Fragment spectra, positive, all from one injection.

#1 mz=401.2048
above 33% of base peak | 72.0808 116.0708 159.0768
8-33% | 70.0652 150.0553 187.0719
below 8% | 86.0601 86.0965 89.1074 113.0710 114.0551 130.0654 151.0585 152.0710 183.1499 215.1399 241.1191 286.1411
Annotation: C17H29N4O7+; most likely C17H28N4O7 as [M+H]+. No structure assigned. Confidence 0.96. Observed at 2.5 min.
Peak assignments: 70.0652: C4H8N+; 72.0808: C4H10N+; 86.0601: C4H8NO+; 86.0965: C5H12N+; 116.0708: C5H10NO2+; 130.0654: C9H8N+; 150.0553: C8H8NO2+; 159.0768: C6H11N2O3+; 183.1499: C10H19N2O+; 187.0719: C7H11N2O4+; 215.1399: C10H19N2O3+; 241.1191: C11H17N2O4+

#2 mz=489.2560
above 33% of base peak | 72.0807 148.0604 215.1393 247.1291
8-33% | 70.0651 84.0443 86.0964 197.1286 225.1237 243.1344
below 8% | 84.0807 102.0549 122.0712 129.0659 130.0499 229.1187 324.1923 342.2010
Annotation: C21H37N4O9+; most likely C21H36N4O9 as [M+H]+. No structure assigned. Confidence 0.99. Observed at 2.5 min.
Peak assignments: 70.0651: C4H8N+; 72.0807: C4H10N+; 84.0443: C4H6NO+; 84.0807: C5H10N+; 86.0964: C5H12N+; 102.0549: C4H8NO2+; 122.0712: C6H8N3+; 129.0659: C5H9N2O2+; 130.0499: C5H8NO3+; 148.0604: C5H10NO4+; 197.1286: C10H17N2O2+; 215.1393: C10H19N2O3+; 225.1237: C11H17N2O3+; 243.1344: C11H19N2O4+; 247.1291: C10H19N2O5+; 324.1923: C16H26N3O4+
Ranked candidates for C21H36N4O9 [M+H]+: 0.06 CC(C)CC(NC(=O)C(N)CCC(=O)O)C(=O)NC(C(=O)NC(CCC(=O)O)C(=O)O)C(C)C (in silico); 0.04 CCC(C)C(NC(=O)C(N)CCC(=O)O)C(=O)NC(C(=O)NC(CCC(=O)O)C(=O)O)C(C)C (in silico); 0.90 other

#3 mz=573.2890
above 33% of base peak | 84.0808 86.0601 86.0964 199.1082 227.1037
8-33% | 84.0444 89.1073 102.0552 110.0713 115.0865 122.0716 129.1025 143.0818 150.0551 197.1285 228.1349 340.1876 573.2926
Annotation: C24H41N6O10+; most likely C24H40N6O10 as [M+H]+. No structure assigned. Confidence 0.95. Observed at 2.4 min.
Peak assignments: 84.0444: C4H6NO+; 84.0808: C5H10N+; 86.0601: C4H8NO+; 86.0964: C5H12N+; 89.1073: C4H13N2+; 102.0552: C4H8NO2+; 110.0713: C5H8N3+; 115.0865: C5H11N2O+; 122.0716: C6H8N3+; 129.1025: C6H13N2O+; 143.0818: C6H11N2O2+; 150.0551: C8H8NO2+; 197.1285: C10H17N2O2+; 199.1082: C9H15N2O3+; 228.1349: C10H18N3O3+; 340.1876: C16H26N3O5+; 573.2926: C24H41N6O10+ (precursor)

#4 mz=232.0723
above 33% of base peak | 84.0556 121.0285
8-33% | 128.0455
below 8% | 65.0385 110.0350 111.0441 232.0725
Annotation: C11H10N3O3+; most likely C11H9N3O3 as [M+H]+. No structure assigned. Confidence 0.76. Observed at 2.5 min.
Peak assignments: 84.0556: C3H6N3+; 110.0350: C4H4N3O+; 121.0285: C7H5O2+; 128.0455: C4H6N3O2+; 232.0725: C11H10N3O3+ (precursor)

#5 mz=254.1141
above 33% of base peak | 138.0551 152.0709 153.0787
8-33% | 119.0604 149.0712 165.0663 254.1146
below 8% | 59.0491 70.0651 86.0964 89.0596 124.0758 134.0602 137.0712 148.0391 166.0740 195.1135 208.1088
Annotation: The ion is C11H16N3O4+. Class: Pyridines and derivatives. Confidence 0.96. Observed at 2.5 min.
Peak assignments: 119.0604: C7H7N2+; 138.0551: C7H8NO2+; 149.0712: C8H9N2O+; 152.0709: C8H10NO2+; 153.0787: C8H11NO2+•; 165.0663: C8H9N2O2+; 254.1146: C11H16N3O4+ (precursor)

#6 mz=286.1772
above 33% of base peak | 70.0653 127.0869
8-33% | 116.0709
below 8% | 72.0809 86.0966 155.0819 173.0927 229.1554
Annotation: C13H24N3O4+; most likely C13H23N3O4 as [M+H]+. No structure assigned. Confidence 0.99. Observed at 2.5 min.
Peak assignments: 70.0653: C4H8N+; 86.0966: C5H12N+; 116.0709: C5H10NO2+; 127.0869: C6H11N2O+; 155.0819: C7H11N2O2+; 173.0927: C7H13N2O3+
Ranked candidates for C13H23N3O4 [M+H]+: 0.16 Gly-Pro-Ile, CCC(C)C(NC(=O)C1CCCN1C(=O)CN)C(=O)O; 0.10 Gly-Pro-Leu, CC(C)CC(NC(=O)C1CCCN1C(=O)CN)C(=O)O; 0.74 other

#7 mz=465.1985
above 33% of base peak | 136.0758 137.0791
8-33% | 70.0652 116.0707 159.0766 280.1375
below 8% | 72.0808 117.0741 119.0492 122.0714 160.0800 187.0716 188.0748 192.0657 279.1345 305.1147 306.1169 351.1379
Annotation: C21H29N4O8+; most likely C21H28N4O8 as [M+H]+. No structure assigned. Confidence 0.96. Observed at 2.6 min.
Peak assignments: 70.0652: C4H8N+; 116.0707: C5H10NO2+; 136.0758: C8H10NO+; 159.0766: C6H11N2O3+; 279.1345: C14H19N2O4+

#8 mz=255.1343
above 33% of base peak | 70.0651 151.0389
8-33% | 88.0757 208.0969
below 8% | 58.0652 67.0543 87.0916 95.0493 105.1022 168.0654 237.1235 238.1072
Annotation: C12H19N2O4+; most likely C12H18N2O4 as [M+H]+. No structure assigned. Class: Benzene and substituted derivatives. Confidence 0.97. Observed at 2.6 min.
Peak assignments: 70.0651: C4H8N+; 87.0916: C4H11N2+; 88.0757: C4H10NO+; 151.0389: C8H7O3+; 208.0969: C11H14NO3+; 237.1235: C12H17N2O3+
Ranked candidates for C12H18N2O4 [M+H]+: 0.13 N-(2-amino-3-hydroxybutyl)-2-hydroxy-3-methoxybenzamide, COc1cccc(C(=O)NCC(N)C(C)O)c1O; 0.08 COc1cccc(C(=O)NCC(O)CCN)c1O (in silico); 0.79 other

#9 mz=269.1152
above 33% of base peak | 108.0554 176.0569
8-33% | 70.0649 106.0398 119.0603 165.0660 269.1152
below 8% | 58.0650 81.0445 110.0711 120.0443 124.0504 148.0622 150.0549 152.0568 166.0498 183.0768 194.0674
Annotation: C13H13N6O+; most likely C13H12N6O as [M+H]+. No structure assigned. Confidence 0.97. Observed at 2.5 min.
Peak assignments: 70.0649: C4H8N+; 81.0445: C4H5N2+; 106.0398: C5H4N3+; 108.0554: C5H6N3+; 110.0711: C5H8N3+; 119.0603: C7H7N2+; 124.0504: C5H6N3O+; 152.0568: C5H6N5O+; 176.0569: C7H6N5O+; 269.1152: C13H13N6O+ (precursor)
Ranked candidates for C13H12N6O [M+H]+: 0.10 2-amino-6-(anilinomethyl)-3H-pteridin-4-one, Nc1nc(O)c2nc(CNc3ccccc3)cnc2n1 (in silico); 0.90 other

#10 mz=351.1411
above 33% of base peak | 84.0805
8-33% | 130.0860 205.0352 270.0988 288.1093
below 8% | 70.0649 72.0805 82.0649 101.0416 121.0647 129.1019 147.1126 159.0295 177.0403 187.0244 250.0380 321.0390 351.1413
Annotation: C14H27N2O4S2+; most likely C14H26N2O4S2 as [M+H]+. No structure assigned. Confidence 0.93. Observed at 2.5 min.
Peak assignments: 70.0649: C4H8N+; 82.0649: C5H8N+; 84.0805: C5H10N+; 130.0860: C6H12NO2+; 177.0403: C7H13OS2+; 187.0244: C8H11OS2+; 205.0352: C8H13O2S2+; 270.0988: C13H20NOS2+; 288.1093: C13H22NO2S2+; 351.1413: C14H27N2O4S2+ (precursor)

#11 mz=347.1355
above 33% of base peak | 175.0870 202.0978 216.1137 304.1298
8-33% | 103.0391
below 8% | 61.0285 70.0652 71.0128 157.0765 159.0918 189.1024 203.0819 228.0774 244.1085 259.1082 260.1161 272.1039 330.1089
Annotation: The ion is C16H19N4O5+. Confidence 0.99. Observed at 2.4 min.
Peak assignments: 61.0285: C2H5O2+; 70.0652: C4H8N+; 71.0128: C3H3O2+; 103.0391: C4H7O3+; 175.0870: C10H11N2O+; 189.1024: C11H13N2O+; 202.0978: C11H12N3O+; 203.0819: C11H11N2O2+; 216.1137: C12H14N3O+; 228.0774: C12H10N3O2+; 244.1085: C13H14N3O2+; 259.1082: C14H15N2O3+; 272.1039: C14H14N3O3+; 304.1298: C15H18N3O4+; 330.1089: C16H16N3O5+

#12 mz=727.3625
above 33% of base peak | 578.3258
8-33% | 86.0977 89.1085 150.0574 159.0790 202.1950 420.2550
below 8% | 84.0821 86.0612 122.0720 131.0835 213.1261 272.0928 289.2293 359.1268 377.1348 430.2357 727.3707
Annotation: No annotation. Observed at 2.6 min.

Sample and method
Organism: Burkholderia
MS platform: Orbitrap ID-X
Study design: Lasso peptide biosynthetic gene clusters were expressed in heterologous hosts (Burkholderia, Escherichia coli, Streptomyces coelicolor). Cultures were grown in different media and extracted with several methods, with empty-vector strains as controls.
Extract: XAD resin
Method: Orbitrap ID-X LC-MS/MS
Dataset: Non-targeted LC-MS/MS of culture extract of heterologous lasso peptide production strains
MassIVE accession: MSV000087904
